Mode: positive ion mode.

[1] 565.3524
60.081:31[C3H10N+] 81.070:20[C6H9+] 85.029:100[C4H5O2+] 95.086:15[C7H11+] 109.101:13[C8H13+] 116.071:14[C5H10NO2+] 120.081:12[C8H10N+] 121.101:16[C9H13+] 126.022:61[C2H8NO3S+] 144.102:20[C7H14NO2+] 154.086:11[C8H12NO2+] 277.155:9[C15H21N2O3+] 440.338:15[C25H46NO5+] 565.351:12[C27H53N2O8S+ (precursor)]
Interpretation: Likely formula C27H52N2O8S ([M+H]+, ion C27H53N2O8S+). (p = 0.90). Retention 4.0 min.
Structure candidates for C27H52N2O8S [M+H]+, most likely first: C[N+](C)(C)CC(CC(=O)[O-])OC(=O)CCCCCCCCCCCCCCCCC(=O)NCCS(=O)(=O)O (in silico) (0.22) | something else (0.78)

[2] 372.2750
60.081:16[C3H10N+] 67.055:14[C5H7+] 69.070:11[C5H9+] 74.060:15[C3H8NO+] 81.070:39[C6H9+] 85.029:17[C4H5O2+] 86.060:17[C4H8NO+] 95.086:100[C7H11+] 109.101:31[C8H13+] 151.148:25[C11H19+] 169.159:14[C11H21O+] 326.269:14[C19H36NO3+ (loss of CH2O2)] 338.269:18 372.275:83[C20H38NO5+ (precursor)]
Interpretation: Likely formula C20H37NO5 ([M+H]+, ion C20H38NO5+). (p = 0.78). Retention 4.0 min.

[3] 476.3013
60.081:27[C3H10N+] 67.055:8[C5H7+] 79.054:13[C6H7+] 81.070:10[C6H9+] 85.029:100[C4H5O2+] 91.054:14[C7H7+] 93.070:15[C7H9+] 95.086:8[C7H11+] 105.070:13[C8H9+] 117.070:10[C9H9+] 119.086:11[C9H11+] 131.086:11[C10H11+] 159.117:8[C12H15+] 476.301:31[C27H42NO6+ (precursor)]
Interpretation: Ion formula C27H42NO6+; adduct and structure open. (p = 1.00). Retention 4.1 min.

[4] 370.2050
67.055:31[C5H7+] 81.070:33[C6H9+] 91.054:41[C7H7+] 93.070:26[C7H9+] 95.086:34[C7H11+] 105.070:60[C8H9+] 119.086:62[C9H11+] 121.101:27[C9H13+] 122.027:100[C3H8NO2S+] 123.117:30[C9H15+] 128.143:30[C8H18N+] 133.101:56[C10H13+] 147.117:31[C11H15+] 189.164:85[C14H21+]
Interpretation: Likely formula C19H31NO4S ([M+H]+, ion C19H32NO4S+). (p = 0.90). Retention 4.1 min.
Structure candidates for C19H31NO4S [M+H]+, most likely first: CCCCCCCC=CC=CC=CC(CC(=O)O)SCC(N)C(=O)O (in silico) (0.14) | something else (0.86)

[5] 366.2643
60.081:19[C3H10N+] 67.055:6[C5H7+] 81.070:7[C6H9+] 85.029:100[C4H5O2+] 86.032:4 93.070:7[C7H9+] 95.086:8[C7H11+] 107.086:6[C8H11+] 109.101:5[C8H13+] 121.101:8[C9H13+] 144.102:4[C7H14NO2+] 157.050:4[C7H9O4+] 163.148:5[C12H19+] 366.264:45[C21H36NO4+ (precursor)]
Interpretation: [M+H]+ of CAR 14:3, C21H35NO4 (rule-based lipid annotation). Retention 4.1 min.

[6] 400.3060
55.055:15[C4H7+] 60.081:30[C3H10N+] 67.055:22[C5H7+] 81.070:45[C6H9+] 83.086:24[C6H11+] 85.029:34[C4H5O2+] 95.086:72[C7H11+] 97.101:32[C7H13+] 109.101:61[C8H13+] 123.117:43[C9H15+] 179.179:21[C13H23+] 197.190:25[C13H25O+] 277.217:13 400.306:100[C22H42NO5+ (precursor)]
Interpretation: CAR 15:1;O, C22H41NO5, [M+H]+; acylcarnitine by its class-specific fragments. Retention 4.4 min.

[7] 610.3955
69.070:12[C5H9+] 81.070:12[C6H9+] 85.029:12[C4H5O2+] 95.086:14[C7H11+] 97.065:42[C6H9O+] 109.101:15[C8H13+] 141.018:53[C6H5O4+] 177.128:20[C12H17O+] 280.264:12[C18H34NO+] 381.316:30[C27H41O+] 399.326:55[C27H43O2+] 400.329:14 417.337:100[C27H45O3+] 418.340:31
Interpretation: Likely formula C33H52O9 ([M+NH4]+, ion C33H56NO9+). (p = 0.98). Retention 4.4 min.

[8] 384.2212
69.070:15[C5H9+] 74.006:28[C2H4NS+] 81.070:42[C6H9+] 85.029:17[C4H5O2+] 95.086:36[C7H11+] 107.086:13[C8H11+] 109.101:26[C8H13+] 120.012:17[C3H6NO2S+] 121.101:26[C9H13+] 123.117:15[C9H15+] 130.050:37[C5H8NO3+] 135.117:14[C10H15+] 149.133:19[C11H17+] 162.022:100[C5H8NO3S+]
Interpretation: Likely formula C20H33NO4S ([M+H]+, ion C20H34NO4S+). (p = 0.95). Retention 4.6 min.
Structure candidates for C20H33NO4S [M+H]+, most likely first: CC(=O)NC(CS(=O)CC=C(C)CCC=C(C)CCC=C(C)C)C(=O)O (in silico) (0.15) | something else (0.85)

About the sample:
Organism: Mus musculus
MS platform: Q Exactive
Material: feces
Method: C18 positive mode DDA Q Exactive
Study: Maternal Infant Mouse Antibiotics
Accession: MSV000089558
